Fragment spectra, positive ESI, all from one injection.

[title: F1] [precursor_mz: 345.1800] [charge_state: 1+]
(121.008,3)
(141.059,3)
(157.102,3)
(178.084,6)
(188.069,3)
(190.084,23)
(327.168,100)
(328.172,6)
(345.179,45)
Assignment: Unknown. Observed at 3.4 min.

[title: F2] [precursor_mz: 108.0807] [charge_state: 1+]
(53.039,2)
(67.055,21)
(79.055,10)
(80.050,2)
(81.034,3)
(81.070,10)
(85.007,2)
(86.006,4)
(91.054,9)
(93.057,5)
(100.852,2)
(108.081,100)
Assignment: Ion formula C7H10N+; adduct and structure open. Observed at 3.4 min.
Peak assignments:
53.039: C4H5+ loss of C3H5N
67.055: C5H7+ loss of C2H3N
79.055: C6H7+ loss of CH3N
80.050: C5H6N+ loss of C2H4
81.070: C6H9+ loss of HCN
91.054: C7H7+ loss of NH3
93.057: C6H7N+•
108.081: C7H10N+ (precursor)

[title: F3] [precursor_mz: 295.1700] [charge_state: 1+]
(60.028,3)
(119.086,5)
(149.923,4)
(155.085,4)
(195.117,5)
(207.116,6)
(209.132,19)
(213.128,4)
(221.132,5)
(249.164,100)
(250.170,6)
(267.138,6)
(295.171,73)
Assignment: Ion formula C20H23O2+; adduct and structure open. Observed at 3.5 min.
Peak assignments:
119.086: C9H11+
155.085: C12H11+
195.117: C15H15+
207.116: C16H15+ loss of C4H8O2
209.132: C16H17+ loss of C4H6O2
213.128: C15H17O+ loss of C5H6O
221.132: C17H17+ loss of C3H6O2
249.164: C19H21+ loss of CH2O2
267.138: C18H19O2+ loss of C2H4
295.171: C20H23O2+ (precursor)

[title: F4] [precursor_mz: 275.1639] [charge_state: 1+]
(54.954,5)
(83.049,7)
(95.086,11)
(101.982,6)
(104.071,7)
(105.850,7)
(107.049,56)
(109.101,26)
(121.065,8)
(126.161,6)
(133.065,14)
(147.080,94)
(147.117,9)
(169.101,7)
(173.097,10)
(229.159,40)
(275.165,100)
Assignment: Ion formula C17H23O3+; adduct and structure open. Class: Prenol lipids. Observed at 3.5 min.
Peak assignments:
83.049: C5H7O+
95.086: C7H11+
107.049: C7H7O+
109.101: C8H13+
121.065: C8H9O+
133.065: C9H9O+
147.080: C10H11O+
147.117: C11H15+
169.101: C13H13+
173.097: C12H13O+
229.159: C16H21O+ loss of CH2O2
275.165: C17H23O3+ (precursor)

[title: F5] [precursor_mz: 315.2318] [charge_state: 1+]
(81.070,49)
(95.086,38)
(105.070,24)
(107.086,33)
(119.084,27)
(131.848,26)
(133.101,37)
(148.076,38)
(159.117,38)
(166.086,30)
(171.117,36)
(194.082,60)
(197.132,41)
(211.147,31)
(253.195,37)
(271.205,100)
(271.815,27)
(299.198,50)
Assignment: Ion formula C21H31O2+; adduct and structure open. Observed at 3.6 min.
Structure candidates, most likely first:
17alpha-hydroxypregnenolone, CC(=O)C1(O)CCC2C3CC=C4CC(O)CCC4(C)C3CCC21C as [M+H-H2O]+ 13%
16-Dehydropregnenolone, CC(=O)C1=CCC2C3CC=C4CC(O)CCC4(C)C3CCC12C as [M+H]+ 10%
16alpha-hydroxypregnenolone, CC(=O)C1C(O)CC2C3CC=C4CC(O)CCC4(C)C3CCC21C as [M+H-H2O]+ 4%
other 73%
Peak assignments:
81.070: C6H9+
95.086: C7H11+
105.070: C8H9+
107.086: C8H11+
133.101: C10H13+
159.117: C12H15+
171.117: C13H15+
197.132: C15H17+
253.195: C19H25+ loss of C2H6O2
271.205: C19H27O+ loss of C2H4O

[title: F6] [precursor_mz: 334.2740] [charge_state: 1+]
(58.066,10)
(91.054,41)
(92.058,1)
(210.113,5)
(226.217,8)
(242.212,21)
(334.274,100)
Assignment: Likely formula C21H36NO2 ([M]+, ion C21H36NO2+). Observed at 3.4 min.
Structure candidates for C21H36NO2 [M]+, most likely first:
C[N+](C)(CCCCCCCCCCCC(=O)O)Cc1ccccc1 (in silico) 22%
other 78%
Peak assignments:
58.066: C3H8N+
91.054: C7H7+
226.217: C14H28NO+
242.212: C14H28NO2+ loss of C7H8
334.274: C21H36NO2+ (precursor)

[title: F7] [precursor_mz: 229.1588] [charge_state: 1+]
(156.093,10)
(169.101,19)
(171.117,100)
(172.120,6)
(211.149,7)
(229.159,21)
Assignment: Ion formula C16H21O+; adduct and structure open. Observed at 3.6 min.
Peak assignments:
156.093: C12H12+•
169.101: C13H13+ loss of C3H8O
171.117: C13H15+ loss of C3H6O
211.149: C16H19+ loss of H2O
229.159: C16H21O+ (precursor)

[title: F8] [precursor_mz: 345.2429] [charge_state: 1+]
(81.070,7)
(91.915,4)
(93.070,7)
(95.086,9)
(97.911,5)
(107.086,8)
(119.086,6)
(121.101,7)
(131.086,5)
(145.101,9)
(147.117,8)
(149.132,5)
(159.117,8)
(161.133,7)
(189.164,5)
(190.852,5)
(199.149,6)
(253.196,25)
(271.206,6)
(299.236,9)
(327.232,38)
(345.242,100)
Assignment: Ion formula C22H33O3+; adduct and structure open. Class: Steroids and steroid derivatives. Observed at 3.5 min.
Peak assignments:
81.070: C6H9+
93.070: C7H9+
95.086: C7H11+
107.086: C8H11+
119.086: C9H11+
121.101: C9H13+
131.086: C10H11+
145.101: C11H13+
147.117: C11H15+
149.132: C11H17+
159.117: C12H15+
161.133: C12H17+
189.164: C14H21+
199.149: C15H19+
253.196: C19H25+ loss of C3H8O3
271.206: C19H27O+ loss of C3H6O2
299.236: C21H31O+ loss of CH2O2
327.232: C22H31O2+ loss of H2O
345.242: C22H33O3+ (precursor)

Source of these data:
Organism: Rattus norvegicus
Mass spectrometer: Q Exactive
Preparation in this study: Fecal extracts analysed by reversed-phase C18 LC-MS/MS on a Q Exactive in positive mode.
Setting: normal light-dark cycle
Treatment: control diet
Material: feces
Study: ONR Primary - Rat - fecal
MassIVE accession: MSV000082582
